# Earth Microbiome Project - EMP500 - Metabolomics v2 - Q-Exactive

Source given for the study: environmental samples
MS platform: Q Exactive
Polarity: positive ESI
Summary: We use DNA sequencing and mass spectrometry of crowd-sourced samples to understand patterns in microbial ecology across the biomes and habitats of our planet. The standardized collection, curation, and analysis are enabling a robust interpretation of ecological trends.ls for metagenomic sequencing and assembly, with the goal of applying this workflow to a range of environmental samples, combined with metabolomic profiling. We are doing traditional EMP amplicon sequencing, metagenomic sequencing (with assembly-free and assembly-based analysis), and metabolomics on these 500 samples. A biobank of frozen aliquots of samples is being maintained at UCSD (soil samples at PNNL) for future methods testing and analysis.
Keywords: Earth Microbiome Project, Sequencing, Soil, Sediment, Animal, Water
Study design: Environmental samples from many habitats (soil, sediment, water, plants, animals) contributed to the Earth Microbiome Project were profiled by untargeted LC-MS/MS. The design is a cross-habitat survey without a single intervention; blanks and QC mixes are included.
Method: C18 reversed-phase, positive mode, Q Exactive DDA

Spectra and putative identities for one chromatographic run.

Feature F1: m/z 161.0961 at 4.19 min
Small peaks [up to 10%]: 143.0855 [C11H11+ (loss of H2O)], 91.0542 [C7H7+ (loss of C4H6O)], 133.0649, 131.0855 [C10H11+ (loss of CH2O)]
Mid-size peaks [10 to 40%]: 105.0698 [C8H9+ (loss of C3H4O)], 119.0854 [C9H11+ (loss of C2H2O)], 146.0725 [C10H10O+•]
Big peaks [over 40%]: 161.0960 [C11H13O+ (precursor)], 133.1010 [C10H13+ (loss of CO)]
Level 3: related to the [M+H]+ ion of 4-Phenyl-3-buten-2-one, CC(=O)C=Cc1ccccc1, with +CH2 (+14.0157 Da). (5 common, 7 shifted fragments) That gives C11H12O ([M+H]+). Suggests one more CH2 (methylated form or homolog). The link is tentative.

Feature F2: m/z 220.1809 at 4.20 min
Small peaks [up to 10%]: 162.1027
Mid-size peaks [10 to 40%]: 149.0947 [C8H11N3+•], 122.0963 [C8H12N+ (loss of C5H10N2)]
Big peaks [over 40%]: 164.1181 [C9H14N3+ (loss of C4H8)], 220.1808 [C13H22N3+ (precursor)]
Composition C13H22N3+; not identified further. Confidence 0.97.

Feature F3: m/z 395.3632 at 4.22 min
Small peaks [up to 10%]: 70.0654 [C4H8N+], 306.2787 [C20H36NO+ (loss of C4H11NO)], 116.1068 [C6H14NO+], 324.2898 [C20H38NO2+ (loss of C4H9N)], 69.0701 [C5H9+], 95.0854 [C7H11+], 81.0699 [C6H9+], 156.1387 [C9H18NO+], 149.1330 [C11H17+], 123.1168 [C9H15+], 174.1489 [C9H20NO2+], 249.8501, 378.3204, 109.1015 [C8H13+], 135.1171 [C10H15+], 121.1013 [C9H13+], 107.0858 [C8H11+], 276.2693, 93.0700 [C7H9+], 292.2654
Mid-size peaks [10 to 40%]: 72.0810 [C4H10N+], 84.0808 [C5H10N+], 185.1646 [C10H21N2O+], 114.0912 [C6H12NO+], 377.3522 [C24H45N2O+ (loss of H2O)], 154.1224 [C9H16NO+], 86.0964 [C5H12N+]
Big peaks [over 40%]: 395.3641 [C24H47N2O2+ (precursor)]
Ion formula probably C24H47N2O2+. Confidence 0.65.

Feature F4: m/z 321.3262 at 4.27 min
Small peaks [up to 10%]: 81.0700 [C6H9+], 95.0854 [C7H11+], 109.1011 [C8H13+], 149.1323 [C11H17+ (loss of C10H24N2)], 135.1166 [C10H15+ (loss of C11H26N2)], 107.0854, 121.1010
Mid-size peaks [10 to 40%]: 72.0810 [C4H10N+], 321.3262 [C21H41N2+ (precursor)], 276.2682 [C19H34N+ (loss of C2H7N)]
Big peaks [over 40%]: 100.1120 [C6H14N+]
Composition C21H41N2+; not identified further. Confidence 0.99.

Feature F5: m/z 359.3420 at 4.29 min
Small peaks [up to 10%]: 107.0854 [C8H11+], 109.1011 [C8H13+], 96.0807 [C6H10N+], 121.1009 [C9H13+], 288.2681 [C20H34N+ (loss of C4H9N)], 100.1121 [C6H14N+], 135.1166 [C10H15+], 93.0698 [C7H9+], 81.0698 [C6H9+], 274.2521 [C19H32N+ (loss of C5H11N)], 161.1325, 105.0698
Mid-size peaks [10 to 40%]: 86.0964 [C5H12N+], 157.1698 [C9H21N2+], 147.1166 [C11H15+], 133.1010 [C10H13+], 69.0701 [C5H9+], 70.0654 [C4H8N+], 203.1792 [C15H23+ (loss of C9H20N2)], 95.0855 [C7H11+], 98.0963 [C6H12N+]
Big peaks [over 40%]: 84.0808 [C5H10N+], 72.0810 [C4H10N+], 359.3429 [C24H43N2+ (precursor)], 169.1698 [C10H21N2+ (loss of C14H22)], 138.1276 [C9H16N+], 140.1432 [C9H18N+], 119.0854 [C9H11+]
Ion C24H43N2+, likely [M+H]+ of C24H42N2; structure open. Class: Organonitrogen compounds. Confidence 0.79.

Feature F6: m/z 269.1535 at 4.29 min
Small peaks [up to 10%]: 227.1429 [C16H19O+ (loss of C2H2O)], 157.1011 [C12H13+ (loss of C6H8O2)], 183.1165 [C14H15+ (loss of C4H6O2)], 251.1426 [C18H19O+ (loss of H2O)], 209.1325 [C16H17+ (loss of C2H4O2)], 223.1477 [C17H19+ (loss of CH2O2)], 133.1012 [C10H13+ (loss of C8H8O2)], 107.0490, 137.0958, 194.1089, 199.1475, 95.0490
Mid-size peaks [10 to 40%]: 269.1532 [C18H21O2+ (precursor)], 119.0854 [C9H11+ (loss of C9H10O2)], 121.0646 [C8H9O+ (loss of C10H12O)], 149.0595 [C9H9O2+ (loss of C9H12)]
Big peaks [over 40%]: 147.0802 [C10H11O+ (loss of C8H10O)]
Composition C18H21O2+; not identified further. Confidence 0.99.

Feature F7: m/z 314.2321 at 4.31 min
Small peaks [up to 10%]: 157.0494, 60.0811 [C3H10N+], 69.0701, 171.1376, 73.0286
Mid-size peaks [10 to 40%]: 314.2321 [C17H32NO4+ (precursor)], 255.1587 [C14H23O4+ (loss of C3H9N)], 153.1272 [C10H17O+ (loss of C7H15NO3)]
Big peaks [over 40%]: 85.0284 [C4H5O2+]
[M]+ of CAR 10:1, C17H32NO4; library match, given at the level the spectrum supports.

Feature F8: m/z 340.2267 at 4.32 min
Small peaks [up to 10%]: 271.1567, 190.0972, 256.1330 [C16H18NO2+ (loss of C6H12)], 242.1168 [C15H16NO2+ (loss of C7H14)]
Mid-size peaks [10 to 40%]: 240.1376 [C16H18NO+ (loss of C6H12O)]
Big peaks [over 40%]: 258.1485 [C16H20NO2+ (loss of C6H10)], 340.2316
Ion formula probably C22H30NO2+. Confidence 0.88.

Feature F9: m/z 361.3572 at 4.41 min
Small peaks [up to 10%]: 276.2684 [C19H34N+ (loss of C5H11N)], 169.1696 [C10H21N2+ (loss of C14H24)], 70.0654 [C4H8N+], 138.1276 [C9H16N+], 86.0965 [C5H12N+], 149.1322 [C11H17+], 109.1011 [C8H13+], 293.2941 [C19H37N2+ (loss of C5H8)], 205.1948, 135.1166, 123.1168, 95.0854
Mid-size peaks [10 to 40%]: 84.0808 [C5H10N+], 290.2839 [C20H36N+ (loss of C4H9N)], 69.0701 [C5H9+], 140.1431 [C9H18N+], 98.0963 [C6H12N+]
Big peaks [over 40%]: 361.3573 [C24H45N2+ (precursor)], 72.0810 [C4H10N+]
Ion C24H45N2+, likely [M+H]+ of C24H44N2; structure open. Confidence 0.94.

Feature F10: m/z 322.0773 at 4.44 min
Small peaks [up to 10%]: 107.0854 [C8H11+], 81.0699 [C6H9+], 91.0542
Mid-size peaks [10 to 40%]: 136.1245, 322.0771 [C15H17ClN3OS+ (precursor)], 121.1010 [C9H13+]
Big peaks [over 40%]: 60.0560, 93.0698 [C7H9+]
Level 4: C15H16ClN3OS | [M+H]+.

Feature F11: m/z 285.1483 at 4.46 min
Small peaks [up to 10%]: 243.1374 [C16H19O2+ (loss of C2H2O)], 199.1116 [C14H15O+ (loss of C4H6O2)], 239.1427 [C17H19O+ (loss of CH2O2)], 181.1008 [C14H13+ (loss of C4H8O3)], 223.1118 [C16H15O+ (loss of C2H6O2)], 167.0853 [C13H11+ (loss of C5H10O3)], 160.0882
Mid-size peaks [10 to 40%]: 210.1037 [C15H14O+•], 182.1088 [C14H14+•], 209.0957 [C15H13O+ (loss of C3H8O2)], 121.0647 [C8H9O+ (loss of C10H12O2)], 135.0803 [C9H11O+ (loss of C9H10O2)], 225.1272 [C16H17O+ (loss of C2H4O2)], 197.1323 [C15H17+ (loss of C3H4O3)], 252.1141 [C17H16O2+•], 185.0959 [C13H13O+ (loss of C5H8O2)], 267.1377 [C18H19O2+ (loss of H2O)], 159.0804 [C11H11O+ (loss of C7H10O2)], 107.0490 [C7H7O+ (loss of C11H14O2)], 133.1009 [C10H13+ (loss of C8H8O3)], 169.1010 [C13H13+ (loss of C5H8O3)], 173.0960 [C12H13O+ (loss of C6H8O2)], 195.0801 [C14H11O+ (loss of C4H10O2)], 79.0543 [C6H7+]
Big peaks [over 40%]: 163.0752 [C10H11O2+ (loss of C8H10O)], 285.1482 [C18H21O3+ (precursor)], 149.0596 [C9H9O2+ (loss of C9H12O)], 224.1193 [C16H16O+•]
Composition C18H21O3+; not identified further. Confidence 0.99.

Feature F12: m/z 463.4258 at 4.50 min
Small peaks [up to 10%]: 156.1381 [C9H18NO+], 140.1432 [C9H18N+], 72.0810 [C4H10N+], 290.2839 [C20H36N+ (loss of C9H19NO2)], 69.0701, 98.0963
Mid-size peaks [10 to 40%]: 463.4231 [C29H55N2O2+ (precursor)]
Big peaks [over 40%]: 174.1487 [C9H20NO2+], 84.0808 [C5H10N+]
Composition C29H55N2O2+; not identified further. Confidence 0.99.
